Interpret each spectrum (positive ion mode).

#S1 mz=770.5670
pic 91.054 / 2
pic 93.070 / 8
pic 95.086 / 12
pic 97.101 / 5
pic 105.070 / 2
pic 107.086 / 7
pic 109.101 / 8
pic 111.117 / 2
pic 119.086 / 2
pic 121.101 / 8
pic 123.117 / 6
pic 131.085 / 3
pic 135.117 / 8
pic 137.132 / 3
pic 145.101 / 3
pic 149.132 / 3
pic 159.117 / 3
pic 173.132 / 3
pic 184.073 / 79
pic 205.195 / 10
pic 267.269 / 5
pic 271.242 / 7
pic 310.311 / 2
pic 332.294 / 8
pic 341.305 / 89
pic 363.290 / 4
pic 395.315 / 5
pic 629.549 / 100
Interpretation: Assigned ions: 629.549 C41H73O4+, 341.305 C21H41O3+, 332.294 C22H38NO+, 205.195 C15H25+, 184.073 C5H15NO4P+, 95.086 C7H11+. Ion formula C43H81NO8P+; adduct and structure open. Observed at 3560 s.

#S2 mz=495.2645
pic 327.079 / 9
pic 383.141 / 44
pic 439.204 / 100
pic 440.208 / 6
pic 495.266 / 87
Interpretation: Fragments: 439.204 C26H32O4P+, 383.141 C22H24O4P+, 327.079 C18H16O4P+. Ion formula C30H40O4P+; adduct and structure open. Class: Organic phosphoric acids and derivatives. Observed at 3568 s.

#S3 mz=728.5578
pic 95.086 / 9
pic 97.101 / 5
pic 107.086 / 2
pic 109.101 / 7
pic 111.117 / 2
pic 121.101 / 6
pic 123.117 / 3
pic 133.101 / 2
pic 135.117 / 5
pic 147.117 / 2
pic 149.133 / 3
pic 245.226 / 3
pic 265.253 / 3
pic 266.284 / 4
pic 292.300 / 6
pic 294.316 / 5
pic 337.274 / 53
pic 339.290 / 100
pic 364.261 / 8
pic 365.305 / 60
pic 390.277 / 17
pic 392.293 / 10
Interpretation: Assigned ions: 365.305 C23H41O3+, 339.290 C21H39O3+, 337.274 C21H37O3+, 95.086 C7H11+. Likely formula C41H78NO7P ([M+H]+, ion C41H79NO7P+). Class: Glycerophospholipids. Observed at 3590 s.

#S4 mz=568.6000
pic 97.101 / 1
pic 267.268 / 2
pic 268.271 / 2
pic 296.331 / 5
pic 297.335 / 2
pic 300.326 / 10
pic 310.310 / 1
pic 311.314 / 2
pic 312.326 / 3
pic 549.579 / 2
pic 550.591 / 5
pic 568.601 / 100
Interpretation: Fragments: 550.591 C37H76NO+, 312.326 C20H42NO+, 310.310 C20H40NO+, 300.326 C19H42NO+, 296.331 C20H42N+, 267.268 C18H35O+. Likely formula C37H77NO2 ([M+H]+, ion C37H78NO2+). Observed at 3603 s.

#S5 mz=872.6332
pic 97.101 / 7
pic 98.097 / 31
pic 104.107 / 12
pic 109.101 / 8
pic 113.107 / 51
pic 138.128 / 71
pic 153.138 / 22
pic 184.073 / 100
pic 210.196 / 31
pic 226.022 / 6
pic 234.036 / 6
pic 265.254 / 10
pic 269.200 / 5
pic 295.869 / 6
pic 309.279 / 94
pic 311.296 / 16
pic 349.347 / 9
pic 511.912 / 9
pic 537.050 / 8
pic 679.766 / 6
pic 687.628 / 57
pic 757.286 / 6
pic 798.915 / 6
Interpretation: Fragment formulas: 687.628 C45H83O4+, 309.279 C20H37O2+, 138.128 C9H16N+, 98.097 C6H12N+. [M+H]+ of PS 42:2, C48H90NO10P (rule-based lipid annotation). Only the total of carbons and double bonds is known. Observed at 3605 s.

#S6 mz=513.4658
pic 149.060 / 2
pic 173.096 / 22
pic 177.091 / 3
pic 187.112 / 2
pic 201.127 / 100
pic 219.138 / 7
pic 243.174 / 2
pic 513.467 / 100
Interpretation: Best formula C35H60O2 as [M+H]+; not identified further. Observed at 3627 s.

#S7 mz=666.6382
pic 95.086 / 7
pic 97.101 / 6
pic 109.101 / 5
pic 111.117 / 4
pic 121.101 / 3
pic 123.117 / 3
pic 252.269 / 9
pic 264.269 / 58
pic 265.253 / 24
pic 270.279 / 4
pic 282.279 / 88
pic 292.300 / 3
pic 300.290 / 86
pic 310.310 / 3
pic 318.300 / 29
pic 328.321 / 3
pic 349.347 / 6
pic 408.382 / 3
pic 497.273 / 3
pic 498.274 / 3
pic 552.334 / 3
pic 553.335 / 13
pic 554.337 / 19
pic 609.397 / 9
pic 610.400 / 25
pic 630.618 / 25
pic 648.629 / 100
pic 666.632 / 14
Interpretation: Likely formula C42H83NO4 ([M+H]+, ion C42H84NO4+). Class: Sphingolipids. Observed at 3641 s.

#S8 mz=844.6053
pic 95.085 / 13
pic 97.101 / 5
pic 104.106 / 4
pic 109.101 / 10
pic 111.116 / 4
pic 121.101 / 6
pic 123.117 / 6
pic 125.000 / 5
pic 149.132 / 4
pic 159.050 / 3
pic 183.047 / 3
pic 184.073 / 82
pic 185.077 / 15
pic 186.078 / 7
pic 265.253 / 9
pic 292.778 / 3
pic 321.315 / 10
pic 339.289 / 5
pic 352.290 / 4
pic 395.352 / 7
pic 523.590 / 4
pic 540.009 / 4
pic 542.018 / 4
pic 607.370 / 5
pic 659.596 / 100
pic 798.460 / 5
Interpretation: Fragment formulas: 659.596 C43H79O4+, 395.352 C25H47O3+, 321.315 C22H41O+, 265.253 C18H33O+, 109.101 C8H13+, 95.085 C7H11+. Level 3: PS 40:2 | C46H86NO10P | [M+H]+. Observed at 3654 s.

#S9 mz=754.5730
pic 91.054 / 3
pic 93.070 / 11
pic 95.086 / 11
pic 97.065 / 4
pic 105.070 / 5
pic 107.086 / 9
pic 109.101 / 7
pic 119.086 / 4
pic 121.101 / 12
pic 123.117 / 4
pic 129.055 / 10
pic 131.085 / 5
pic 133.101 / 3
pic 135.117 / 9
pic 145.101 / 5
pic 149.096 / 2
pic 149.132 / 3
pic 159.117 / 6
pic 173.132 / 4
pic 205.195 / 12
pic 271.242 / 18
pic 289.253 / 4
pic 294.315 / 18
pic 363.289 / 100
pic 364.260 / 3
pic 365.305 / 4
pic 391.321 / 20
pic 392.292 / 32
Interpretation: Peaks explained: 391.321 C25H43O3+, 363.289 C23H39O3+, 294.315 C20H40N+, 271.242 C20H31+, 205.195 C15H25+, 121.101 C9H13+. Ion formula C43H81NO7P+; adduct and structure open. Class: Glycerophospholipids. Observed at 3665 s.

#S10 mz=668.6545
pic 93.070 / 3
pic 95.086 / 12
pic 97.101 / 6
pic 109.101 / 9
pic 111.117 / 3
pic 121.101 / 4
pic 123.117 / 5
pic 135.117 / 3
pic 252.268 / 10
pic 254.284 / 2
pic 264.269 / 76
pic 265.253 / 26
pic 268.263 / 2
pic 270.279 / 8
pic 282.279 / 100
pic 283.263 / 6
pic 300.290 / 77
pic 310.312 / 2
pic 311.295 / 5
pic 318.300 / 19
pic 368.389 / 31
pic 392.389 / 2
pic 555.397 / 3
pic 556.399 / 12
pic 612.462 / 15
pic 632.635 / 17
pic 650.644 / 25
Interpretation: Likely formula C42H85NO4 ([M+H]+, ion C42H86NO4+). Class: Sphingolipids. Observed at 3670 s.

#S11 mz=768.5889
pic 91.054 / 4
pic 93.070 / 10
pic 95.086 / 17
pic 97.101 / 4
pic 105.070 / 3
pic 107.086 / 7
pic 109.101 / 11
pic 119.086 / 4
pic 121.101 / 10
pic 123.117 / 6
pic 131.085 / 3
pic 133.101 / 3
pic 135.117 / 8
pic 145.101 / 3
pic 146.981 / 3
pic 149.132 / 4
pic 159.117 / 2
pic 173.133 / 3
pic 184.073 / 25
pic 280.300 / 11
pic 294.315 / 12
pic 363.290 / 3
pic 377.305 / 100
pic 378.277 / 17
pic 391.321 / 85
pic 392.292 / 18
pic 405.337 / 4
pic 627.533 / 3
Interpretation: Fragments: 391.321 C25H43O3+, 377.305 C24H41O3+. Ion formula C44H83NO7P+; adduct and structure open. Observed at 3693 s.

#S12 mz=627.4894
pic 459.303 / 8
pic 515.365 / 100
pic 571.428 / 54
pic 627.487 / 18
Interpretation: Peaks explained: 571.428 C36H60O3P+, 515.365 C32H52O3P+. Likely formula C40H67O3P ([M+H]+, ion C40H68O3P+). Observed at 3699 s.

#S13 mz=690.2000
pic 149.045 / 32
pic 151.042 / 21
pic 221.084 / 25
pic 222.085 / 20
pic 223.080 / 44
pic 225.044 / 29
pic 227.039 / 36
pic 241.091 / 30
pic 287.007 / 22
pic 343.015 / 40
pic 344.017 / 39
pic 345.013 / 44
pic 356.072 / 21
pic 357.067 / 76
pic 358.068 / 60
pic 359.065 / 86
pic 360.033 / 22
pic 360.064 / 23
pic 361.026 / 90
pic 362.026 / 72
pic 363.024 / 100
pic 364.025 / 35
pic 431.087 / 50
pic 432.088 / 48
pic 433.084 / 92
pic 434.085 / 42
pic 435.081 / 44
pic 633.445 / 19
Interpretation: No annotation. Observed at 3710 s.

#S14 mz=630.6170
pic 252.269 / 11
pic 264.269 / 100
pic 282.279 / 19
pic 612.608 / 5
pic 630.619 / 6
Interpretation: Main product ions: 282.279 C18H36NO+, 264.269 C18H34N+. [M+H-H2O]+ of Cer 18:1;O2/24:1, C42H81NO3 (rule-based lipid annotation). Observed at 3715 s.

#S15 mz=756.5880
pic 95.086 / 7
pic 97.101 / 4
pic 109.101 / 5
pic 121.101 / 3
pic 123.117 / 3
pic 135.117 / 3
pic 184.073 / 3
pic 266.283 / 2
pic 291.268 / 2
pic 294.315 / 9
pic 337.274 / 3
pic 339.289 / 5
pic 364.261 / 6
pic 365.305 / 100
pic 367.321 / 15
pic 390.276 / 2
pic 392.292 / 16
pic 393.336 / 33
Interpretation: Peaks explained: 393.336 C25H45O3+, 367.321 C23H43O3+, 365.305 C23H41O3+, 339.289 C21H39O3+, 294.315 C20H40N+, 95.086 C7H11+. Ion formula C43H83NO7P+; adduct and structure open. Class: Glycerophospholipids. Observed at 3733 s.

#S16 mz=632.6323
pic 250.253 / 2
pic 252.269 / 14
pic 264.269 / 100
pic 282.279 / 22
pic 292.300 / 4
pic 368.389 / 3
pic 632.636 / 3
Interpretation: Fragments: 282.279 C18H36NO+, 264.269 C18H34N+. ceramide; Cer 18:1;O2/24:0; C42H83NO3; [M+H-H2O]+. Observed at 3735 s.

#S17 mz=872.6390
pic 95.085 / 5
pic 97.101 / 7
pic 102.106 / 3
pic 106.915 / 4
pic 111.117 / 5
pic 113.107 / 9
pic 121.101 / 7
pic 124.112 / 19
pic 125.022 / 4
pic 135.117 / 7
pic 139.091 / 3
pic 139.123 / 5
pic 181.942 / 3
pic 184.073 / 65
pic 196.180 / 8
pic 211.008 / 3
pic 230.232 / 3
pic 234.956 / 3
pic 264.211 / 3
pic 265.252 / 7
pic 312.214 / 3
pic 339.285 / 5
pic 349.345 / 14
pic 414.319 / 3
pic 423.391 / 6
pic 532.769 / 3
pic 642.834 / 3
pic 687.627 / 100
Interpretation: Main product ions: 687.627 C45H83O4+, 124.112 C8H14N+. phosphatidylserine; PS 42:2; C48H90NO10P; [M+H]+. Observed at 3746 s.

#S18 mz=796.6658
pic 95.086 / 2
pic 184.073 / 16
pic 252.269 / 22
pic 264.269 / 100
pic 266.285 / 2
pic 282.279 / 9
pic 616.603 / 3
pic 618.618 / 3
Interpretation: Fragment formulas: 264.269 C18H34N+, 252.269 C17H34N+. hexosylceramide; HexCer 18:1;O2/23:1; C47H89NO8; [M+H]+. Double-bond positions are not determined. Observed at 3746 s.

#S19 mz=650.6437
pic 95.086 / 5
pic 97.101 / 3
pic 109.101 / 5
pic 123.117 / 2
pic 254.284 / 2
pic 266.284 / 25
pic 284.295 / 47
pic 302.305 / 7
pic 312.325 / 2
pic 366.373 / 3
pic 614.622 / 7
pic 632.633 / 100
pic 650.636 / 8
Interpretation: Fragment formulas: 632.633 C42H82NO2+, 284.295 C18H38NO+, 266.284 C18H36N+. Likely formula C42H83NO3 ([M+H]+, ion C42H84NO3+). Observed at 3760 s.

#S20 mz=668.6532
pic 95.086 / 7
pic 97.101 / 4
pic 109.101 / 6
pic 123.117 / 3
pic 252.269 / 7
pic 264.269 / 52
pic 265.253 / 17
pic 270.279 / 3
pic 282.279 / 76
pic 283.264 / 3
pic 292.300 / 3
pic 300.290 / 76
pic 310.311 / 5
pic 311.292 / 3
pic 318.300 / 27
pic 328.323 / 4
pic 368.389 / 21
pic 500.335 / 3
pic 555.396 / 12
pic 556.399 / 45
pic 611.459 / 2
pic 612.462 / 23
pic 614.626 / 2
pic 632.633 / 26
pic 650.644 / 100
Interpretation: Main product ions: 650.644 C42H84NO3+, 300.290 C18H38NO2+, 282.279 C18H36NO+, 264.269 C18H34N+. Likely formula C42H85NO4 ([M+H]+, ion C42H86NO4+). Class: Sphingolipids. Observed at 3779 s.

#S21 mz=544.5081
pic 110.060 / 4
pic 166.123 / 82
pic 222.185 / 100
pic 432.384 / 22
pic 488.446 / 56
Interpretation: Peaks explained: 488.446 C32H58NO2+, 432.384 C28H50NO2+, 222.185 C14H24NO+, 166.123 C10H16NO+. Likely formula C36H65NO2 ([M+H]+, ion C36H66NO2+). Class: Benzene and substituted derivatives. Observed at 3782 s.
Chance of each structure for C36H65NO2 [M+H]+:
CCCCCCCCCCCCCCCCCCCCCC(=O)Nc1cc(C(C)(C)C)cc(C(C)(C)C)c1O (in silico), p=0.15
CCCCCCCCCCCCCCCCCCCCCC(=O)Nc1cc(C(C)(C)C)c(O)c(C(C)(C)C)c1 (in silico), p=0.06
other, p=0.79

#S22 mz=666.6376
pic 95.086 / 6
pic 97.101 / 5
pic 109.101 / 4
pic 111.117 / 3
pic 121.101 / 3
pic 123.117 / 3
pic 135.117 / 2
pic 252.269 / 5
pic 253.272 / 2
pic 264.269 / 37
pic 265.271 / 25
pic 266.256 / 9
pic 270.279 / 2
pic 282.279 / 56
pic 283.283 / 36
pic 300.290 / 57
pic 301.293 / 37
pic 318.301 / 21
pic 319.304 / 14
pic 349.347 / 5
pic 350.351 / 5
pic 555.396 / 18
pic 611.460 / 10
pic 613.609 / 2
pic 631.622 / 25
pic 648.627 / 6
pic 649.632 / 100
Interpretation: Fragment formulas: 648.627 C42H82NO3+, 318.301 C18H40NO3+, 300.290 C18H38NO2+, 282.279 C18H36NO+, 264.269 C18H34N+, 95.086 C7H11+. [M+H]+ of Cer 42:1;O3, C42H83NO4. Observed at 3786 s.

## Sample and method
Organism or sample type: Homo sapiens
MS platform: LTQ Orbitrap Velos
Study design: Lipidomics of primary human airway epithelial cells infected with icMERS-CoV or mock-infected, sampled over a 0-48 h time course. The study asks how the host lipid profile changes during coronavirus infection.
Material: primary human airway epithelial cells
Method: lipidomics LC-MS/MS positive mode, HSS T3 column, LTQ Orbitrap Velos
Treatment: icMERS-CoV infection
Time: 48 h
Study: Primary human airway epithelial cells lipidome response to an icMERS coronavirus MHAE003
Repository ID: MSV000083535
